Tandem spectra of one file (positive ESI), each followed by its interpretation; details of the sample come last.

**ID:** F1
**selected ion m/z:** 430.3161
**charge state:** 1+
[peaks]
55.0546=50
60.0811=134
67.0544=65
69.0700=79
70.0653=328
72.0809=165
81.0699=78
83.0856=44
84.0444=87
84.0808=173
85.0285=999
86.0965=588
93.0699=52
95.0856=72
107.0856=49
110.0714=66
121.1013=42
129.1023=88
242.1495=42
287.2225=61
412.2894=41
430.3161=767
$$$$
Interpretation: Level 3: CAR 16:1;O2 | C23H43NO6 | [M+H]+. Only the carbons, unsaturation and extra oxygens of the chain are known. Retention time: 159 s.
Peak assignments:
55.0546 C4H7+
60.0811 C3H10N+
67.0544 C5H7+
69.0700 C5H9+
70.0653 C4H8N+
72.0809 C4H10N+
81.0699 C6H9+
83.0856 C6H11+
84.0444 C4H6NO+
84.0808 C5H10N+
85.0285 C4H5O2+
86.0965 C5H12N+
93.0699 C7H9+
95.0856 C7H11+
107.0856 C8H11+
121.1013 C9H13+
287.2225 C16H31O4+
430.3161 C23H44NO6+ precursor

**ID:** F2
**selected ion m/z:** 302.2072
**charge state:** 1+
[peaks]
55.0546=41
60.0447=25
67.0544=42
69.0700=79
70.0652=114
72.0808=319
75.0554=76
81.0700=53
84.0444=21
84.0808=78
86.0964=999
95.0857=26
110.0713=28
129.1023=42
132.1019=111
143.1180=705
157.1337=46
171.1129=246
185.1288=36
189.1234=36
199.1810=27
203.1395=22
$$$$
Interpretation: Ion C14H28N3O4+, likely [M+H]+ of C14H27N3O4; structure open. Retention time: 160 s.
Peak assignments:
55.0546 C4H7+
67.0544 C5H7+
69.0700 C5H9+
70.0652 C4H8N+
72.0808 C4H10N+
75.0554 C2H7N2O+
81.0700 C6H9+
84.0808 C5H10N+
86.0964 C5H12N+
129.1023 C6H13N2O+
132.1019 C6H14NO2+
143.1180 C7H15N2O+
157.1337 C8H17N2O+
171.1129 C8H15N2O2+
Structure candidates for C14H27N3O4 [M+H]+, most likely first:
Ala-Val-Ile, CCC(C)C(NC(=O)C(NC(=O)C(C)N)C(C)C)C(=O)O 0.17
Ala-Val-Leu, CC(C)CC(NC(=O)C(NC(=O)C(C)N)C(C)C)C(=O)O 0.12
none of these 0.71

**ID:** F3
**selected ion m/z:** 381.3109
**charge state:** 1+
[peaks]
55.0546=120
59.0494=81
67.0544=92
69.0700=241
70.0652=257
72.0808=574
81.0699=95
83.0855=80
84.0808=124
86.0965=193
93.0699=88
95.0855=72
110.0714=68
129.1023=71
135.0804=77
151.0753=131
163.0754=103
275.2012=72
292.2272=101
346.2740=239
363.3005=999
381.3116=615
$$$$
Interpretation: Best ion formula, uncertain: C22H41N2O3+. Retention time: 160 s.
Peak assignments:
55.0546 C4H7+
59.0494 C3H7O+
67.0544 C5H7+
69.0700 C5H9+
70.0652 C4H8N+
72.0808 C4H10N+
81.0699 C6H9+
83.0855 C6H11+
84.0808 C5H10N+
86.0965 C5H12N+
93.0699 C7H9+
95.0855 C7H11+
129.1023 C6H13N2O+
135.0804 C9H11O+
151.0753 C9H11O2+
163.0754 C10H11O2+
292.2272 C18H30NO2+ loss of C4H11NO
346.2740 C22H36NO2+ loss of H2O + NH3
363.3005 C22H39N2O2+ loss of H2O
381.3116 C22H41N2O3+ precursor

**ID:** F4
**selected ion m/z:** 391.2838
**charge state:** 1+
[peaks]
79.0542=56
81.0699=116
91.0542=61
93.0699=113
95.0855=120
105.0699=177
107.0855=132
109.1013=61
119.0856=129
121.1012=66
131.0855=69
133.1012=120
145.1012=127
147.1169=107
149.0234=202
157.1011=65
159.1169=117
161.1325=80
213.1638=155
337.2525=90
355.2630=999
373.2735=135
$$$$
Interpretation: [M+H-H2O]+ of cholic acid (C24H40O5); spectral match. CC(CCC(=O)O)C1CCC2C3C(O)CC4CC(O)CCC4(C)C3CC(O)C12C. Compound class: Lipids and lipid-like molecules / Steroids and steroid derivatives. Retention time: 162 s.
Peak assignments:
79.0542 C6H7+
81.0699 C6H9+
91.0542 C7H7+
93.0699 C7H9+
95.0855 C7H11+
105.0699 C8H9+
107.0855 C8H11+
109.1013 C8H13+
119.0856 C9H11+
121.1012 C9H13+
131.0855 C10H11+
133.1012 C10H13+
145.1012 C11H13+
147.1169 C11H15+
157.1011 C12H13+
159.1169 C12H15+
161.1325 C12H17+
213.1638 C16H21+
337.2525 C24H33O+ loss of 3 H2O
355.2630 C24H35O2+ loss of 2 H2O
373.2735 C24H37O3+ loss of H2O

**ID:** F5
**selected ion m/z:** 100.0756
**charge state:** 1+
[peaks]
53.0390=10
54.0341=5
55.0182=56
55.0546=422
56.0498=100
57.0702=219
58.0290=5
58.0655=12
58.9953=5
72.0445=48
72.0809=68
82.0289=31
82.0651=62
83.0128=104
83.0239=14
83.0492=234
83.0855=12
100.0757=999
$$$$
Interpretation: The ion is C5H10NO+. Retention time: 162 s.
Peak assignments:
55.0182 C3H3O+ loss of C2H7N
55.0546 C4H7+ loss of CH3NO
56.0498 C3H6N+ loss of C2H4O
57.0702 C4H9+ loss of HNCO
72.0445 C3H6NO+ loss of C2H4
72.0809 C4H10N+ loss of CO
82.0651 C5H8N+ loss of H2O
83.0492 C5H7O+ loss of NH3
100.0757 C5H10NO+ precursor

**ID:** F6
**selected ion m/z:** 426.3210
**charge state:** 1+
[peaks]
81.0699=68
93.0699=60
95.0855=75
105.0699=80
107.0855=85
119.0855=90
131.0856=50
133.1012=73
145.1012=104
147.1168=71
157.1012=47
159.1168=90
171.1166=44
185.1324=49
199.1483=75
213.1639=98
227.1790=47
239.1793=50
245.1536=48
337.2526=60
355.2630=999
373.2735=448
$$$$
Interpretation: Level 2: cholic acid | C24H40O5 | [M+NH4]+ | CC(CCC(=O)O)C1CCC2C3C(O)CC4CC(O)CCC4(C)C3CC(O)C12C. Class: Steroids and steroid derivatives. Retention time: 162 s.
Peak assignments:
81.0699 C6H9+
93.0699 C7H9+
95.0855 C7H11+
105.0699 C8H9+
107.0855 C8H11+
119.0855 C9H11+
131.0856 C10H11+
133.1012 C10H13+
145.1012 C11H13+
147.1168 C11H15+
157.1012 C12H13+
159.1168 C12H15+
171.1166 C13H15+
185.1324 C14H17+
199.1483 C15H19+
213.1639 C16H21+
227.1790 C17H23+
337.2526 C24H33O+ loss of H11NO4
355.2630 C24H35O2+ loss of H9NO3
373.2735 C24H37O3+ loss of 2 H2O + NH3

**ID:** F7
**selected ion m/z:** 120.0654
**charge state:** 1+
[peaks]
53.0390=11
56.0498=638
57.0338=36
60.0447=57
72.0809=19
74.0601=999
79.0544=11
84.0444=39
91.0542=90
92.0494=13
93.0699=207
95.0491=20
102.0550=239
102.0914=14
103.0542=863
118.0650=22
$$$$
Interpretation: Ion C4H10NO3+, likely [M+H]+ of C4H9NO3; structure open. Class: Carboxylic acids and derivatives. Retention time: 162 s.
Peak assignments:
56.0498 C3H6N+ loss of CH2O2 + H2O
60.0447 C2H6NO+ loss of C2H4O2
74.0601 C3H8NO+ loss of CH2O2
102.0550 C4H8NO2+ loss of H2O
Structure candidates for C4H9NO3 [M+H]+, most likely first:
threonine, CC(O)C(N)C(=O)O 0.44
O=C(O)CNCCO 0.07
none of these 0.49

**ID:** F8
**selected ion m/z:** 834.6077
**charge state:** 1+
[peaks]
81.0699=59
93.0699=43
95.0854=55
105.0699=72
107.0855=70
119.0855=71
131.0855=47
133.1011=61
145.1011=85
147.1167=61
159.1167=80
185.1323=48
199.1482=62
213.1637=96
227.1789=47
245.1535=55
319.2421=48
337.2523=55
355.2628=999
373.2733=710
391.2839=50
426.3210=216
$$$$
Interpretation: The ion is C48H84NO10+. Retention time: 162 s.
Peak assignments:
81.0699 C6H9+
93.0699 C7H9+
95.0854 C7H11+
105.0699 C8H9+
107.0855 C8H11+
119.0855 C9H11+
131.0855 C10H11+
133.1011 C10H13+
145.1011 C11H13+
147.1167 C11H15+
159.1167 C12H15+
185.1323 C14H17+
199.1482 C15H19+
213.1637 C16H21+
227.1789 C17H23+
245.1535 C16H21O2+
319.2421 C24H31+
337.2523 C24H33O+
355.2628 C24H35O2+
373.2733 C24H37O3+
391.2839 C24H39O4+
426.3210 C24H44NO5+

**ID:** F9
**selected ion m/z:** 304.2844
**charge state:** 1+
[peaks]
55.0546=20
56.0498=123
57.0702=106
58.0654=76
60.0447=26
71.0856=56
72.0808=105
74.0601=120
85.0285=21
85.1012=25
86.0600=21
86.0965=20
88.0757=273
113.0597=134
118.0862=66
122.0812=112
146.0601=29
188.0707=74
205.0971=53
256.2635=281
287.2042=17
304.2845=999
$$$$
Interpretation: The ion is C17H38NO3+. Class: Organonitrogen compounds. Retention time: 164 s.
Peak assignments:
55.0546 C4H7+
56.0498 C3H6N+
57.0702 C4H9+
58.0654 C3H8N+
60.0447 C2H6NO+
71.0856 C5H11+
72.0808 C4H10N+
74.0601 C3H8NO+
85.0285 C4H5O2+
85.1012 C6H13+
86.0600 C4H8NO+
86.0965 C5H12N+
88.0757 C4H10NO+
113.0597 C6H9O2+
118.0862 C5H12NO2+
122.0812 C4H12NO3+
256.2635 C16H34NO+ loss of CH4O2
304.2845 C17H38NO3+ precursor

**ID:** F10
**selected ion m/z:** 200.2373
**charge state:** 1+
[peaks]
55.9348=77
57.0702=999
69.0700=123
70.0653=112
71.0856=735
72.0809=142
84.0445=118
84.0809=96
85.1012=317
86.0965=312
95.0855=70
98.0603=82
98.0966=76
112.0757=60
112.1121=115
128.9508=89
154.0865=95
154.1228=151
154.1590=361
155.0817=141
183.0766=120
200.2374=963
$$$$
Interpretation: The ion is C13H30N+. Class: Organonitrogen compounds. Retention time: 165 s.
Peak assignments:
57.0702 C4H9+
69.0700 C5H9+
71.0856 C5H11+
72.0809 C4H10N+
85.1012 C6H13+
86.0965 C5H12N+
200.2374 C13H30N+ precursor

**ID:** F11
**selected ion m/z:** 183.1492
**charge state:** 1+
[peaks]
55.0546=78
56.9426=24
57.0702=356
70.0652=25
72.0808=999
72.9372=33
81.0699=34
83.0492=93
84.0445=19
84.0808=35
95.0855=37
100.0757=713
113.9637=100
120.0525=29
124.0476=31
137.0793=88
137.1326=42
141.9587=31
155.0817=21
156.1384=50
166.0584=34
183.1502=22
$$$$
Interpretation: The ion is C10H19N2O+. Retention time: 165 s.
Peak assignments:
55.0546 C4H7+
57.0702 C4H9+
72.0808 C4H10N+
83.0492 C5H7O+
100.0757 C5H10NO+ loss of C5H9N
156.1384 C9H18NO+ loss of HCN
183.1502 C10H19N2O+ precursor

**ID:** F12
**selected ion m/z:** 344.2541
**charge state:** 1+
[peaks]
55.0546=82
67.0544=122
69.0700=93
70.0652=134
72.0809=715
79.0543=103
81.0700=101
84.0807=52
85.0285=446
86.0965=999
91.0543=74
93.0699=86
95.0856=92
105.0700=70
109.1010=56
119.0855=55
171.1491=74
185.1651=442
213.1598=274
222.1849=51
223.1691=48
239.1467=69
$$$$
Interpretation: Ion C17H34N3O4+, likely [M+H]+ of C17H33N3O4; structure open. Retention time: 166 s.
Peak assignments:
55.0546 C4H7+
67.0544 C5H7+
69.0700 C5H9+
70.0652 C4H8N+
72.0809 C4H10N+
79.0543 C6H7+
81.0700 C6H9+
84.0807 C5H10N+
85.0285 C4H5O2+
86.0965 C5H12N+
91.0543 C7H7+
93.0699 C7H9+
95.0856 C7H11+
105.0700 C8H9+
109.1010 C8H13+
119.0855 C9H11+
171.1491 C9H19N2O+
185.1651 C10H21N2O+
213.1598 C11H21N2O2+
222.1849 C14H24NO+
223.1691 C14H23O2+

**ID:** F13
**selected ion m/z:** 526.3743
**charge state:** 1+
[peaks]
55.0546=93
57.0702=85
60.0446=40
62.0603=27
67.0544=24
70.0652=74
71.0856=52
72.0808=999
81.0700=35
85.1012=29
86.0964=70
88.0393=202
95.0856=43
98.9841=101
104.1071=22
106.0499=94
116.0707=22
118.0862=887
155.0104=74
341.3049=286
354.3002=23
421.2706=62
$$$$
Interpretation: The ion is C30H48N5O3+. This ion alone may not settle the call. Retention time: 166 s.
Peak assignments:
55.0546 C4H7+
57.0702 C4H9+
60.0446 C2H6NO+
70.0652 C4H8N+
71.0856 C5H11+
72.0808 C4H10N+
86.0964 C5H12N+
88.0393 C3H6NO2+
95.0856 C7H11+
106.0499 C3H8NO3+
118.0862 C5H12NO2+
341.3049 C21H41O3+

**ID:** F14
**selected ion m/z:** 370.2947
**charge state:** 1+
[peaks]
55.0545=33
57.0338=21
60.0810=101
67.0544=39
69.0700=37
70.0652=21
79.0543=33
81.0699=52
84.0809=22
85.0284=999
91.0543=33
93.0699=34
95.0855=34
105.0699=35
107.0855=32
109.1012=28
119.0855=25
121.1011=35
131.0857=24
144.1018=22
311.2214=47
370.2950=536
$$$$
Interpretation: Fragments are those of a acylcarnitine. Mass fits CAR 14:1, C21H39NO4, as [M+H]+. Retention time: 167 s.
Peak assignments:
60.0810 C3H10N+
81.0699 C6H9+
85.0284 C4H5O2+
311.2214 C18H31O4+ loss of C3H9N
370.2950 C21H40NO4+ precursor

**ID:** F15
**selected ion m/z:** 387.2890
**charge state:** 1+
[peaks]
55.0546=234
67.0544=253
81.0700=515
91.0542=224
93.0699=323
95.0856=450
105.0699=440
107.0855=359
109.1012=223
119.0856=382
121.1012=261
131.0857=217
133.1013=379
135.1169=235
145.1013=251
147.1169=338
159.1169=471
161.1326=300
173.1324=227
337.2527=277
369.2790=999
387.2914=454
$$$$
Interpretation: The ion is C25H39O3+. Class: Steroids and steroid derivatives. Retention time: 167 s.
Peak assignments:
55.0546 C4H7+
67.0544 C5H7+
81.0700 C6H9+
91.0542 C7H7+
93.0699 C7H9+
95.0856 C7H11+
105.0699 C8H9+
107.0855 C8H11+
109.1012 C8H13+
119.0856 C9H11+
121.1012 C9H13+
131.0857 C10H11+
133.1013 C10H13+
135.1169 C10H15+
145.1013 C11H13+
147.1169 C11H15+
159.1169 C12H15+
161.1326 C12H17+
173.1324 C13H17+
337.2527 C24H33O+ loss of CH6O2
369.2790 C25H37O2+ loss of H2O
387.2914 C25H39O3+ precursor

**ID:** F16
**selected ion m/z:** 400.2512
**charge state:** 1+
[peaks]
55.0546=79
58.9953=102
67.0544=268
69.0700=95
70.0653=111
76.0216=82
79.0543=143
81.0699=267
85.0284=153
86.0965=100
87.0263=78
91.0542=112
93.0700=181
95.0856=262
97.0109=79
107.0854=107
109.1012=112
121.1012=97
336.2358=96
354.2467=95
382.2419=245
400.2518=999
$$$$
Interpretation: Best ion formula, uncertain: C21H38NO4S+. Retention time: 167 s.
Peak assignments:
55.0546 C4H7+
58.9953 C2H3S+
67.0544 C5H7+
69.0700 C5H9+
70.0653 C4H8N+
76.0216 C2H6NS+
79.0543 C6H7+
81.0699 C6H9+
85.0284 C4H5O2+
86.0965 C5H12N+
87.0263 C4H7S+
91.0542 C7H7+
93.0700 C7H9+
95.0856 C7H11+
97.0109 C5H5S+
107.0854 C8H11+
109.1012 C8H13+
121.1012 C9H13+
336.2358 C20H34NOS+ loss of CH2O2 + H2O
354.2467 C20H36NO2S+ loss of CH2O2
382.2419 C21H36NO3S+ loss of H2O
400.2518 C21H38NO4S+ precursor

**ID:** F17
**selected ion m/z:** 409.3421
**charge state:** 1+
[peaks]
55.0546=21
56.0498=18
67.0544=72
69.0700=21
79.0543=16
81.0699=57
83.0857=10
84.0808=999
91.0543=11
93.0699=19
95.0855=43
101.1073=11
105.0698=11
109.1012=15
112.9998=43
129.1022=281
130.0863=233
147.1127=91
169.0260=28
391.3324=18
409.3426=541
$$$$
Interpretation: Ion C24H45N2O3+, likely [M+H]+ of C24H44N2O3; structure open. Class: Carboxylic acids and derivatives. Retention time: 168 s.
Peak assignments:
67.0544 C5H7+
81.0699 C6H9+
84.0808 C5H10N+
95.0855 C7H11+
129.1022 C6H13N2O+
130.0863 C6H12NO2+
147.1127 C6H15N2O2+
409.3426 C24H45N2O3+ precursor

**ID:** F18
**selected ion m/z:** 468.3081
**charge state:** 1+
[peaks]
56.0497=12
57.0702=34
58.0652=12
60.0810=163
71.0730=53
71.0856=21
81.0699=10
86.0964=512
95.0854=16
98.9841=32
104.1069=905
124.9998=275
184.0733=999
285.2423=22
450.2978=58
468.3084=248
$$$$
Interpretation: [M+H]+ of LPC 14:0, C22H46NO7P (rule-based lipid annotation). Retention time: 168 s.
Peak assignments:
60.0810 C3H10N+
86.0964 C5H12N+
104.1069 C5H14NO+
124.9998 C2H6O4P+
184.0733 C5H15NO4P+
450.2978 C22H45NO6P+ loss of H2O
468.3084 C22H47NO7P+ precursor

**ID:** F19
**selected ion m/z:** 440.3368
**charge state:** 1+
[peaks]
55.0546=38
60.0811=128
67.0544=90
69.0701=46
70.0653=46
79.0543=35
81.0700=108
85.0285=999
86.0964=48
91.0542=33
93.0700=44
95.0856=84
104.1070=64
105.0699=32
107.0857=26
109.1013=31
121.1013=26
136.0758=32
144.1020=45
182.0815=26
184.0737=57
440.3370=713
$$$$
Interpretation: acylcarnitine; CAR 18:2;O; C25H45NO5; [M+H]+. Retention time: 168 s.
Peak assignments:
60.0811 C3H10N+
67.0544 C5H7+
69.0701 C5H9+
70.0653 C4H8N+
81.0700 C6H9+
85.0285 C4H5O2+
86.0964 C5H12N+
93.0700 C7H9+
95.0856 C7H11+
104.1070 C5H14NO+
144.1020 C7H14NO2+
440.3370 C25H46NO5+ precursor

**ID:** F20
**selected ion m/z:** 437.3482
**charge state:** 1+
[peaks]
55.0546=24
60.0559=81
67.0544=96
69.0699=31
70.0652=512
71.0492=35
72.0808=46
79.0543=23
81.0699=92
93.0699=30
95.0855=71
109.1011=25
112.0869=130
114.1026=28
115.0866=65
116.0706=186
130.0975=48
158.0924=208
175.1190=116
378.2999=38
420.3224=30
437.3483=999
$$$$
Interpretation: Ion C24H45N4O3+, likely [M+H]+ of C24H44N4O3; structure open. Class: Carboxylic acids and derivatives. Retention time: 169 s.
Peak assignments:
55.0546 C4H7+
67.0544 C5H7+
69.0699 C5H9+
70.0652 C4H8N+
71.0492 C4H7O+
72.0808 C4H10N+
79.0543 C6H7+
81.0699 C6H9+
93.0699 C7H9+
95.0855 C7H11+
109.1011 C8H13+
112.0869 C5H10N3+
114.1026 C5H12N3+
115.0866 C5H11N2O+
116.0706 C5H10NO2+
130.0975 C5H12N3O+
158.0924 C6H12N3O2+
175.1190 C6H15N4O2+
378.2999 C23H40NO3+ loss of CH5N3
420.3224 C24H42N3O3+ loss of NH3
437.3483 C24H45N4O3+ precursor

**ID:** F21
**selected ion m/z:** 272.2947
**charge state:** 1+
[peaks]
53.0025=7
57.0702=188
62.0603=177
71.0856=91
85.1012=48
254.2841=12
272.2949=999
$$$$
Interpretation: Ion C17H38NO+, likely [M+H]+ of C17H37NO; structure open. Retention time: 169 s.
Peak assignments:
57.0702 C4H9+
62.0603 C2H8NO+
71.0856 C5H11+
85.1012 C6H13+
254.2841 C17H36N+ loss of H2O
272.2949 C17H38NO+ precursor
Structure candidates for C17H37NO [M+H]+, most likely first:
CCCCCCCCCCCCCC(C)NCCO (in silico) 0.12
2-pentadecoxyethanamine, CCCCCCCCCCCCCCCOCCN 0.10
none of these 0.78

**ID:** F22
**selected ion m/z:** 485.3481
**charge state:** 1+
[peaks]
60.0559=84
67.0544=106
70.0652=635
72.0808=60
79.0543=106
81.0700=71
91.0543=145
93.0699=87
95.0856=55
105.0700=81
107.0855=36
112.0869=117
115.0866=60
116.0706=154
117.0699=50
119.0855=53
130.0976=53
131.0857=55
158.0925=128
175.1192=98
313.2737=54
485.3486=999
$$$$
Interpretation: Lipid FA 22:6 amide of arginine (C28H44N4O3, [M+H]+), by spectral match. Class: N-acyl amide. Retention time: 169 s.
Peak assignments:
67.0544 C5H7+
70.0652 C4H8N+
72.0808 C4H10N+
79.0543 C6H7+
81.0700 C6H9+
91.0543 C7H7+
93.0699 C7H9+
95.0856 C7H11+
105.0700 C8H9+
107.0855 C8H11+
112.0869 C5H10N3+
115.0866 C5H11N2O+
116.0706 C5H10NO2+
117.0699 C9H9+
119.0855 C9H11+
130.0976 C5H12N3O+
131.0857 C10H11+
158.0925 C6H12N3O2+
175.1192 C6H15N4O2+
485.3486 C28H45N4O3+ precursor

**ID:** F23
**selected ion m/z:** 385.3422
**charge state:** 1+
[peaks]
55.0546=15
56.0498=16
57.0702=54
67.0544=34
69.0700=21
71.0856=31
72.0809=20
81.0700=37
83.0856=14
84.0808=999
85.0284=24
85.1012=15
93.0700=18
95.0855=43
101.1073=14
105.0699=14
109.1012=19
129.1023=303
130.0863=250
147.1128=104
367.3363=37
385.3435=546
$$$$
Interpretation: Neutral formula C22H44N2O3 ([M+H]+); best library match Lys-C16:0, SMILES CCCCCCCCCCCCCCCC(=O)NC(CCCCN)C(=O)O. The isomer CCCCCCCCCCCCCCCC(=O)NCCCCC(N)C(=O)O fits about as well. Class: Organic acids and derivatives / Carboxylic acids and derivatives. Retention time: 169 s.
Peak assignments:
56.0498 C3H6N+
57.0702 C4H9+
67.0544 C5H7+
69.0700 C5H9+
71.0856 C5H11+
81.0700 C6H9+
83.0856 C6H11+
84.0808 C5H10N+
85.1012 C6H13+
95.0855 C7H11+
101.1073 C5H13N2+
109.1012 C8H13+
129.1023 C6H13N2O+
130.0863 C6H12NO2+
147.1128 C6H15N2O2+
385.3435 C22H45N2O3+ precursor

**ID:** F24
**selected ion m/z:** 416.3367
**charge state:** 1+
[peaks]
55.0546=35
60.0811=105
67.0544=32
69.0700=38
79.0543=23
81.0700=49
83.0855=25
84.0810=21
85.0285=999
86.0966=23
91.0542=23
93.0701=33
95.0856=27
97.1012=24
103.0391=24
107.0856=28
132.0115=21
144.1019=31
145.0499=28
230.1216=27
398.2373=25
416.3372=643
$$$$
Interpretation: Lipid: CAR 16:0;O (C23H45NO5, [M+H]+). Retention time: 170 s.
Peak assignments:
60.0811 C3H10N+
81.0700 C6H9+
85.0285 C4H5O2+
416.3372 C23H46NO5+ precursor

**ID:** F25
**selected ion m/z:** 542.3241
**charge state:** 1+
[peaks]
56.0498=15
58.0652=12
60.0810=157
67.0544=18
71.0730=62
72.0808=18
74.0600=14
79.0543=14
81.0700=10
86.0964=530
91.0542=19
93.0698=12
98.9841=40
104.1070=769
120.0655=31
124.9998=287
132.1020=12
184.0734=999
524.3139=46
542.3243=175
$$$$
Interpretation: lysophosphatidylcholine; LPC 20:5; C28H48NO7P; [M+H]+. Retention time: 170 s.
Peak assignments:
60.0810 C3H10N+
86.0964 C5H12N+
98.9841 H4O4P+
104.1070 C5H14NO+
124.9998 C2H6O4P+
184.0734 C5H15NO4P+
524.3139 C28H47NO6P+ loss of H2O
542.3243 C28H49NO7P+ precursor

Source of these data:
Sample origin: Mus musculus
Mass spectrometer: Q Exactive
Setting: jejunum
Material: small intestine tissue
Distance from anus: 35 cm
Health: Chagas disease
Method: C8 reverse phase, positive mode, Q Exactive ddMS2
Time: 89 days post infection
Treatment: Trypanosoma cruzi infection
Title: Mice GIMap Small-Intestine Positive
